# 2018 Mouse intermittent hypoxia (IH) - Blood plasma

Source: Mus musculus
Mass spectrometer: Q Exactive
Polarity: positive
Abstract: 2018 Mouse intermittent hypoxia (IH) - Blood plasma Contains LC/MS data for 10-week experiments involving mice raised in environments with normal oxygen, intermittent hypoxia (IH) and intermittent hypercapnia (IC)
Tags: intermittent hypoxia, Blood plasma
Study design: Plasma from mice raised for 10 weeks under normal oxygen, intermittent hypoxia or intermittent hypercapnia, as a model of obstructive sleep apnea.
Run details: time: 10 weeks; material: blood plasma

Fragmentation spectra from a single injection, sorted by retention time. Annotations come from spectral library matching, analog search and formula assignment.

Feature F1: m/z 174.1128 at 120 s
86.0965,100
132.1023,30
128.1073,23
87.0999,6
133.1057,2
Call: Level 2: N-acetyl-l-leucine | C8H15NO3 | [M+H]+ | CC(=O)NC(CC(C)C)C(=O)O Alternative with the same formula: N-Acetyl-D-allo-isoleucine (CCC(C)C(N=C(C)O)C(=O)O).
Fragment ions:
- m/z 132.1023 C6H14NO2+ loss of C2H2O
- m/z 128.1073 C7H14NO+ loss of CH2O2
- m/z 86.0965 C5H12N+ loss of C3H4O3

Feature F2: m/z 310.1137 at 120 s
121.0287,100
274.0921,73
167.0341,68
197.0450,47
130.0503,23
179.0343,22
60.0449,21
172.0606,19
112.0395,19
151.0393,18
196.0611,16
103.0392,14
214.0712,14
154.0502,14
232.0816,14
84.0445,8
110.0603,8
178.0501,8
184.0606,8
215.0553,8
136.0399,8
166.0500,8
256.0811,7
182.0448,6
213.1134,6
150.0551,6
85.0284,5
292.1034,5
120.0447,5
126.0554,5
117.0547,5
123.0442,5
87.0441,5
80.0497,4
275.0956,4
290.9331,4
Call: Level 2: N-acetylneuraminate | C11H19NO9 | [M+H]+ | CC(O)=NC1C(O)CC(O)(C(=O)O)OC1C(O)C(O)CO Could also be Aceneuramic acid (CC(=O)NC(C(O)CC(=O)C(=O)O)C(O)C(O)C(O)CO).
Fragment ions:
- m/z 292.1034 C11H18NO8+ loss of H2O
- m/z 274.0921 C11H16NO7+ loss of 2 H2O
- m/z 256.0811 C11H14NO6+ loss of 3 H2O
- m/z 232.0816 C9H14NO6+ loss of C2H6O3
- m/z 215.0553 C9H11O6+ loss of C2H9NO3
- m/z 214.0712 C9H12NO5+ loss of C2H8O4
- m/z 197.0450 C9H9O5+
- m/z 196.0611 C9H10NO4+
- m/z 184.0606 C8H10NO4+
- m/z 182.0448 C8H8NO4+
- m/z 179.0343 C9H7O4+
- m/z 178.0501 C9H8NO3+
- m/z 172.0606 C7H10NO4+
- m/z 167.0341 C8H7O4+
- m/z 166.0500 C8H8NO3+
- m/z 154.0502 C7H8NO3+
- m/z 151.0393 C8H7O3+
- m/z 150.0551 C8H8NO2+
- m/z 136.0399 C7H6NO2+
- m/z 130.0503 C5H8NO3+
- m/z 126.0554 C6H8NO2+
- m/z 123.0442 C7H7O2+
- m/z 121.0287 C7H5O2+
- m/z 120.0447 C7H6NO+
- m/z 112.0395 C5H6NO2+
- m/z 110.0603 C6H8NO+
- m/z 103.0392 C4H7O3+
- m/z 85.0284 C4H5O2+
- m/z 84.0445 C4H6NO+
- m/z 80.0497 C5H6N+
- m/z 60.0449 C2H6NO+

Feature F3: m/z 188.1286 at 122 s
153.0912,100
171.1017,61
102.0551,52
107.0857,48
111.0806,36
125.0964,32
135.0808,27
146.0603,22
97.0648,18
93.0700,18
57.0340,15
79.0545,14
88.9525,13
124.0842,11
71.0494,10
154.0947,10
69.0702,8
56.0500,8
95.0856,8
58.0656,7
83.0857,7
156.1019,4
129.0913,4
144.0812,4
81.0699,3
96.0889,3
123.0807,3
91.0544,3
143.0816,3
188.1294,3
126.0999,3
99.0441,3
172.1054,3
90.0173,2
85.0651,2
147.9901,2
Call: Composition C9H18NO3+; not identified further.
Fragment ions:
- m/z 188.1294 C9H18NO3+ precursor
- m/z 171.1017 C9H15O3+ loss of NH3
- m/z 156.1019 C8H14NO2+ loss of CH4O
- m/z 153.0912 C9H13O2+ loss of H2O + NH3
- m/z 135.0808 C9H11O+ loss of 2 H2O + NH3
- m/z 125.0964 C8H13O+ loss of CH5NO2
- m/z 111.0806 C7H11O+ loss of C2H7NO2
- m/z 107.0857 C8H11+ loss of CH7NO3
- m/z 97.0648 C6H9O+ loss of C3H9NO2
- m/z 95.0856 C7H11+ loss of C2H7NO3
- m/z 93.0700 C7H9+ loss of C2H9NO3
- m/z 83.0857 C6H11+
- m/z 79.0545 C6H7+
- m/z 71.0494 C4H7O+
- m/z 69.0702 C5H9+
- m/z 57.0340 C3H5O+

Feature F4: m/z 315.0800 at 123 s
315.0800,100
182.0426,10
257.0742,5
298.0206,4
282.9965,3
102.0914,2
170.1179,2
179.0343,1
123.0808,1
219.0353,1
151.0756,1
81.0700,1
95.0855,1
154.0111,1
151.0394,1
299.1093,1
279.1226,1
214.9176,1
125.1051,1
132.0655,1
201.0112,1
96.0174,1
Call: [M+Na]+ of C10H16N2O8: EDTA, O=C(O)CN(CCN(CC(=O)O)CC(=O)O)CC(=O)O.
Fragment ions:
- m/z 315.0800 C10H16N2NaO8+ precursor
- m/z 257.0742 C8H14N2NaO6+ loss of C2H2O2
- m/z 201.0112 C4H6N2NaO6+
- m/z 182.0426 C6H9NNaO4+
- m/z 179.0343 C9H7O4+
- m/z 154.0111 C4H5NNaO4+
- m/z 151.0756 C9H11O2+
- m/z 151.0394 C8H7O3+
- m/z 132.0655 C5H10NO3+
- m/z 123.0808 C8H11O+
- m/z 102.0914 C5H12NO+
- m/z 95.0855 C7H11+
- m/z 81.0700 C6H9+
Chance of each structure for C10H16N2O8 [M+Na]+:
- EDTA, O=C(O)CN(CCN(CC(=O)O)CC(=O)O)CC(=O)O: 0.91
- other: 0.09

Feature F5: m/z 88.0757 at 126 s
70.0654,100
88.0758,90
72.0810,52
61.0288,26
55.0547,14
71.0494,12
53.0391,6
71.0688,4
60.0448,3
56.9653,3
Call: Likely formula C4H9NO ([M+H]+, ion C4H10NO+).
Fragment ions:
- m/z 88.0758 C4H10NO+ precursor
- m/z 71.0494 C4H7O+ loss of NH3
- m/z 70.0654 C4H8N+ loss of H2O
- m/z 53.0391 C4H5+ loss of H2O + NH3
Chance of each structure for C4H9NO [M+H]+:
- Isobutyramide, CC(C)C(N)=O: 0.39
- 3-aminobutan-2-one, CC(=O)C(C)N: 0.05
- other: 0.56

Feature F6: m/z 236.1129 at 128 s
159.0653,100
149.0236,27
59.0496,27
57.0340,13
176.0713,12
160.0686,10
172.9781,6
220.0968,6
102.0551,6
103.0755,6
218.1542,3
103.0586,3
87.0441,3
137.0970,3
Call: Likely formula C9H14O6 ([M+NH4]+, ion C9H18NO6+).
Fragment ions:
- m/z 159.0653 C7H11O4+ loss of C2H7NO2
- m/z 103.0755 C5H11O2+
- m/z 59.0496 C3H7O+
- m/z 57.0340 C3H5O+
Chance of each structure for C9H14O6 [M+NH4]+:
- 1,1-diacetyloxypropan-2-yl acetate, CC(=O)OC(C)C(OC(C)=O)OC(C)=O: 0.24
- triacetin, CC(=O)OCC(COC(C)=O)OC(C)=O: 0.21
- 3,3-diacetyloxypropyl acetate, CC(=O)OCCC(OC(C)=O)OC(C)=O: 0.05
- other: 0.50

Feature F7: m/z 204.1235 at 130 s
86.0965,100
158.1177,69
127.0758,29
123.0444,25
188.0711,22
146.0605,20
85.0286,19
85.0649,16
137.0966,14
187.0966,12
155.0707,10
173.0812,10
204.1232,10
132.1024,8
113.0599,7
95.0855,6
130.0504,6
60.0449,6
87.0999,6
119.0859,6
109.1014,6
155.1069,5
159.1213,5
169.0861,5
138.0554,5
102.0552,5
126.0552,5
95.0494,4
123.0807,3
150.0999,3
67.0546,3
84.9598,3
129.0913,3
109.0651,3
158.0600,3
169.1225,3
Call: Composition C9H18NO4+; not identified further.
Fragment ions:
- m/z 204.1232 C9H18NO4+ precursor
- m/z 187.0966 C9H15O4+ loss of NH3
- m/z 173.0812 C8H13O4+ loss of CH5N
- m/z 169.0861 C9H13O3+ loss of H2O + NH3
- m/z 158.1177 C8H16NO2+ loss of CH2O2
- m/z 155.0707 C8H11O3+ loss of CH7NO
- m/z 138.0554 C7H8NO2+ loss of C2H10O2
- m/z 132.1024 C6H14NO2+ loss of C3H4O2
- m/z 130.0504 C5H8NO3+ loss of C4H10O
- m/z 127.0758 C7H11O2+ loss of C2H7NO2
- m/z 126.0552 C6H8NO2+ loss of C3H10O2
- m/z 123.0444 C7H7O2+ loss of C2H11NO2
- m/z 113.0599 C6H9O2+ loss of C3H9NO2
- m/z 109.1014 C8H13+ loss of CH5NO4
- m/z 102.0552 C4H8NO2+
- m/z 95.0855 C7H11+
- m/z 86.0965 C5H12N+
- m/z 85.0649 C5H9O+
- m/z 85.0286 C4H5O2+
- m/z 60.0449 C2H6NO+

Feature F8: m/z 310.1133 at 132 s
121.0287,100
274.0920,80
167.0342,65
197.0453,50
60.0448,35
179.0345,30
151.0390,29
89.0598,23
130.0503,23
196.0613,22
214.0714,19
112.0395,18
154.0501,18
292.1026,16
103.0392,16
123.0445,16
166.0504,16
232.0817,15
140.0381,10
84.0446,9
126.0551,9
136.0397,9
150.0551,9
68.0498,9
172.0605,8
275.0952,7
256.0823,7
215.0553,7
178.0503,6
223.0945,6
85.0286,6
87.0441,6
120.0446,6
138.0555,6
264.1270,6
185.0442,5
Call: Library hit: N-acetylneuraminate; C11H19NO9; [M+H]+; CC(O)=NC1C(O)CC(O)(C(=O)O)OC1C(O)C(O)CO. Alternative with the same formula: Aceneuramic acid (CC(=O)NC(C(O)CC(=O)C(=O)O)C(O)C(O)C(O)CO).
Fragment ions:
- m/z 292.1026 C11H18NO8+ loss of H2O
- m/z 274.0920 C11H16NO7+ loss of 2 H2O
- m/z 256.0823 C11H14NO6+ loss of 3 H2O
- m/z 232.0817 C9H14NO6+ loss of C2H6O3
- m/z 215.0553 C9H11O6+ loss of C2H9NO3
- m/z 214.0714 C9H12NO5+ loss of C2H8O4
- m/z 197.0453 C9H9O5+
- m/z 196.0613 C9H10NO4+
- m/z 179.0345 C9H7O4+
- m/z 178.0503 C9H8NO3+
- m/z 172.0605 C7H10NO4+
- m/z 167.0342 C8H7O4+
- m/z 166.0504 C8H8NO3+
- m/z 154.0501 C7H8NO3+
- m/z 151.0390 C8H7O3+
- m/z 150.0551 C8H8NO2+
- m/z 138.0555 C7H8NO2+
- m/z 136.0397 C7H6NO2+
- m/z 130.0503 C5H8NO3+
- m/z 126.0551 C6H8NO2+
- m/z 123.0445 C7H7O2+
- m/z 121.0287 C7H5O2+
- m/z 120.0446 C7H6NO+
- m/z 112.0395 C5H6NO2+
- m/z 103.0392 C4H7O3+
- m/z 85.0286 C4H5O2+
- m/z 84.0446 C4H6NO+
- m/z 68.0498 C4H6N+
- m/z 60.0448 C2H6NO+

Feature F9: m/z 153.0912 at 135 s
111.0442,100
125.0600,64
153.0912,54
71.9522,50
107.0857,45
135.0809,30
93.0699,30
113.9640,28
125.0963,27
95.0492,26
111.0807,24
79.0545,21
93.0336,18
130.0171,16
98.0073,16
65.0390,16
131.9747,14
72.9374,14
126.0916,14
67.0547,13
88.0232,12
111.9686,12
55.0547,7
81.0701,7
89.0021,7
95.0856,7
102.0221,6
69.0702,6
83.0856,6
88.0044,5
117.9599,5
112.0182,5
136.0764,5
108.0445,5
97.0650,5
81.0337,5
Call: Composition C9H13O2+; not identified further.
Fragment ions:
- m/z 153.0912 C9H13O2+ precursor
- m/z 135.0809 C9H11O+ loss of H2O
- m/z 125.0963 C8H13O+ loss of CO
- m/z 125.0600 C7H9O2+ loss of C2H4
- m/z 111.0807 C7H11O+ loss of C2H2O
- m/z 111.0442 C6H7O2+ loss of C3H6
- m/z 107.0857 C8H11+ loss of CH2O2
- m/z 97.0650 C6H9O+ loss of C3H4O
- m/z 95.0856 C7H11+ loss of C2H2O2
- m/z 95.0492 C6H7O+ loss of C3H6O
- m/z 93.0699 C7H9+ loss of C2H4O2
- m/z 93.0336 C6H5O+ loss of C3H8O
- m/z 83.0856 C6H11+ loss of C3H2O2
- m/z 81.0701 C6H9+ loss of C3H4O2
- m/z 81.0337 C5H5O+ loss of C4H8O
- m/z 79.0545 C6H7+ loss of C3H6O2
- m/z 69.0702 C5H9+ loss of C4H4O2
- m/z 67.0547 C5H7+ loss of C4H6O2
- m/z 65.0390 C5H5+ loss of C4H8O2
- m/z 55.0547 C4H7+ loss of C5H6O2

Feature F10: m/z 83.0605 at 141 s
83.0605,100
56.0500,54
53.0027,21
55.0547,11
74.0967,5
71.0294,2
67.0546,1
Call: Likely formula C4H6N2 ([M+H]+, ion C4H7N2+).
Fragment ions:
- m/z 83.0605 C4H7N2+ precursor
- m/z 56.0500 C3H6N+ loss of HCN
Chance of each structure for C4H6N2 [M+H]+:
- Fomepizole, Cc1cn[nH]c1: 0.21
- 4-methylimidazole, Cc1cnc[nH]1: 0.07
- other: 0.72

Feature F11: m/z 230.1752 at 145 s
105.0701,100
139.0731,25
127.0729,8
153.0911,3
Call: Composition C12H24NO3+; not identified further.
Fragment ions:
- m/z 105.0701 C8H9+

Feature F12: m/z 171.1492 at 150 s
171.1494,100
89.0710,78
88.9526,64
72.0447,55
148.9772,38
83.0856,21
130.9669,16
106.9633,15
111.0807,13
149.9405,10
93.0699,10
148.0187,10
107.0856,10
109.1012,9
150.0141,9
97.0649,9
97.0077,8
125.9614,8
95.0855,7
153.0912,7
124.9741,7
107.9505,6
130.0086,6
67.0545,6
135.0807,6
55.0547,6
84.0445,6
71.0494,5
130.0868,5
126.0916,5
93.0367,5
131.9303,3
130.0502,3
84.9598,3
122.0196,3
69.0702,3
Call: Composition C9H19N2O+; not identified further.
Fragment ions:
- m/z 171.1494 C9H19N2O+ precursor
- m/z 126.0916 C7H12NO+ loss of C2H7N
- m/z 111.0807 C7H11O+ loss of C2H8N2
- m/z 109.1012 C8H13+ loss of CH6N2O
- m/z 107.0856 C8H11+ loss of CH8N2O
- m/z 97.0649 C6H9O+ loss of C3H10N2
- m/z 95.0855 C7H11+ loss of C2H8N2O
- m/z 93.0699 C7H9+ loss of C2H10N2O
- m/z 89.0710 C3H9N2O+ loss of C6H10
- m/z 84.0445 C4H6NO+ loss of C5H13N
- m/z 83.0856 C6H11+ loss of C3H8N2O
- m/z 72.0447 C3H6NO+ loss of C6H13N
- m/z 71.0494 C4H7O+
- m/z 67.0545 C5H7+
- m/z 55.0547 C4H7+
Chance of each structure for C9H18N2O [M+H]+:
- 3-Cyclohexyl-1,1-dimethylurea, CN(C)C(=O)NC1CCCCC1: 0.37
- other: 0.63

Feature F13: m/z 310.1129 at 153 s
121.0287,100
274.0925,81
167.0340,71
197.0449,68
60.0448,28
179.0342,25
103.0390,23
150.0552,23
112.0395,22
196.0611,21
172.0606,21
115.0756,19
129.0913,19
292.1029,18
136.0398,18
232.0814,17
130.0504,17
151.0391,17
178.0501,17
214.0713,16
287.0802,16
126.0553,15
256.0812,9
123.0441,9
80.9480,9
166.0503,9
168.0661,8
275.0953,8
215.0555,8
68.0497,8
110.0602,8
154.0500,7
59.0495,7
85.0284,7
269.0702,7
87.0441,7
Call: Putatively N-acetylneuraminate (C11H19NO9, [M+H]+): CC(O)=NC1C(O)CC(O)(C(=O)O)OC1C(O)C(O)CO Could also be Aceneuramic acid (CC(=O)NC(C(O)CC(=O)C(=O)O)C(O)C(O)C(O)CO).
Fragment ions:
- m/z 292.1029 C11H18NO8+ loss of H2O
- m/z 274.0925 C11H16NO7+ loss of 2 H2O
- m/z 256.0812 C11H14NO6+ loss of 3 H2O
- m/z 232.0814 C9H14NO6+ loss of C2H6O3
- m/z 215.0555 C9H11O6+ loss of C2H9NO3
- m/z 214.0713 C9H12NO5+ loss of C2H8O4
- m/z 197.0449 C9H9O5+
- m/z 196.0611 C9H10NO4+
- m/z 179.0342 C9H7O4+
- m/z 178.0501 C9H8NO3+
- m/z 172.0606 C7H10NO4+
- m/z 168.0661 C8H10NO3+
- m/z 167.0340 C8H7O4+
- m/z 166.0503 C8H8NO3+
- m/z 154.0500 C7H8NO3+
- m/z 151.0391 C8H7O3+
- m/z 150.0552 C8H8NO2+
- m/z 136.0398 C7H6NO2+
- m/z 130.0504 C5H8NO3+
- m/z 126.0553 C6H8NO2+
- m/z 123.0441 C7H7O2+
- m/z 121.0287 C7H5O2+
- m/z 112.0395 C5H6NO2+
- m/z 110.0602 C6H8NO+
- m/z 103.0390 C4H7O3+
- m/z 85.0284 C4H5O2+
- m/z 68.0497 C4H6N+
- m/z 60.0448 C2H6NO+

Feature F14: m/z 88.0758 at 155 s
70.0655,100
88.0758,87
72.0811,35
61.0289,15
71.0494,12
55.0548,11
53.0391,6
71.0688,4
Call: Likely formula C4H9NO ([M+H]+, ion C4H10NO+).
Fragment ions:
- m/z 88.0758 C4H10NO+ precursor
- m/z 71.0494 C4H7O+ loss of NH3
- m/z 70.0655 C4H8N+ loss of H2O
- m/z 53.0391 C4H5+ loss of H2O + NH3
Chance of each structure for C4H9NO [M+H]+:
- Isobutyramide, CC(C)C(N)=O: 0.39
- 3-aminobutan-2-one, CC(=O)C(C)N: 0.05
- other: 0.56

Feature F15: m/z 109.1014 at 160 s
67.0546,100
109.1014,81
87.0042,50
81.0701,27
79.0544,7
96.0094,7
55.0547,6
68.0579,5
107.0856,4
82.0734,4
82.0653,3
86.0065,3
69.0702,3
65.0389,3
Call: Composition C8H13+; not identified further.
Fragment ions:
- m/z 109.1014 C8H13+ precursor
- m/z 81.0701 C6H9+ loss of C2H4
- m/z 79.0544 C6H7+ loss of C2H6
- m/z 67.0546 C5H7+ loss of C3H6
- m/z 55.0547 C4H7+ loss of C4H6

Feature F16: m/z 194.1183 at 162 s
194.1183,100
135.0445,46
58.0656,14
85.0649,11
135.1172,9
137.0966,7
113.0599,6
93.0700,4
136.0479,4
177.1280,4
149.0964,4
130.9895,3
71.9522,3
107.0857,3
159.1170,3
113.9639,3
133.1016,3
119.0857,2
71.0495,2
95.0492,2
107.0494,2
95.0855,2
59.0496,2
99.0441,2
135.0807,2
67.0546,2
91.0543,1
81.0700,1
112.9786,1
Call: Composition C11H16NO2+; not identified further.
Fragment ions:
- m/z 194.1183 C11H16NO2+ precursor
- m/z 149.0964 C10H13O+ loss of CH3NO
- m/z 137.0966 C9H13O+ loss of C2H3NO
- m/z 135.1172 C10H15+ loss of CHNO2
- m/z 135.0445 C8H7O2+ loss of C3H9N
- m/z 133.1016 C10H13+ loss of CH3NO2
- m/z 119.0857 C9H11+ loss of C2H5NO2
- m/z 113.0599 C6H9O2+ loss of C5H7N
- m/z 107.0857 C8H11+ loss of C3H5NO2
- m/z 107.0494 C7H7O+ loss of C4H9NO
- m/z 95.0855 C7H11+ loss of C4H5NO2
- m/z 95.0492 C6H7O+ loss of C5H9NO
- m/z 93.0700 C7H9+
- m/z 85.0649 C5H9O+
- m/z 71.0495 C4H7O+
- m/z 58.0656 C3H8N+
Chance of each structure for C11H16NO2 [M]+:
- (4-carboxyphenyl)methyl-trimethylazanium, C[N+](C)(C)Cc1ccc(C(=O)O)cc1: 0.30
- other: 0.70

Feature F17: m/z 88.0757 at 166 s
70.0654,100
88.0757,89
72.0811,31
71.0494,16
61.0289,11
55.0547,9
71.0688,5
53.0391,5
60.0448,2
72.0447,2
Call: Likely formula C4H9NO ([M+H]+, ion C4H10NO+).
Fragment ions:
- m/z 88.0757 C4H10NO+ precursor
- m/z 71.0494 C4H7O+ loss of NH3
- m/z 70.0654 C4H8N+ loss of H2O
- m/z 53.0391 C4H5+ loss of H2O + NH3
Chance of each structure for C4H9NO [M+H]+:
- Isobutyramide, CC(C)C(N)=O: 0.38
- 3-aminobutan-2-one, CC(=O)C(C)N: 0.05
- other: 0.57

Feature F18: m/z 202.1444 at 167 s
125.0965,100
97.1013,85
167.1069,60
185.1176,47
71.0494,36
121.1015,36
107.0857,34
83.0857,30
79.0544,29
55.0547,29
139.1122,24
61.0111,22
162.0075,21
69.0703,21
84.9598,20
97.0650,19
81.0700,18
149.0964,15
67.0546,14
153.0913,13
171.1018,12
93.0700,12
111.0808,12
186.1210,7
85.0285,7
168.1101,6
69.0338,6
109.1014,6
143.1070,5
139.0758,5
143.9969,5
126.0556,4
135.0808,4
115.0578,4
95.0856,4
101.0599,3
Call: Likely formula C10H16O3 ([M+NH4]+, ion C10H20NO3+).
Fragment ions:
- m/z 185.1176 C10H17O3+ loss of NH3
- m/z 171.1018 C9H15O3+ loss of CH5N
- m/z 167.1069 C10H15O2+ loss of H2O + NH3
- m/z 153.0913 C9H13O2+ loss of CH7NO
- m/z 149.0964 C10H13O+ loss of 2 H2O + NH3
- m/z 143.1070 C8H15O2+ loss of C2H5NO
- m/z 139.1122 C9H15O+ loss of CH5NO2
- m/z 139.0758 C8H11O2+ loss of C2H9NO
- m/z 135.0808 C9H11O+ loss of CH9NO2
- m/z 125.0965 C8H13O+ loss of C2H7NO2
- m/z 121.1015 C9H13+ loss of CH7NO3
- m/z 111.0808 C7H11O+ loss of C3H9NO2
- m/z 109.1014 C8H13+ loss of C2H7NO3
- m/z 107.0857 C8H11+ loss of C2H9NO3
- m/z 97.1013 C7H13+
- m/z 97.0650 C6H9O+
- m/z 95.0856 C7H11+
- m/z 93.0700 C7H9+
- m/z 85.0285 C4H5O2+
- m/z 83.0857 C6H11+
- m/z 81.0700 C6H9+
- m/z 79.0544 C6H7+
- m/z 71.0494 C4H7O+
- m/z 69.0703 C5H9+
- m/z 69.0338 C4H5O+
- m/z 67.0546 C5H7+
- m/z 55.0547 C4H7+
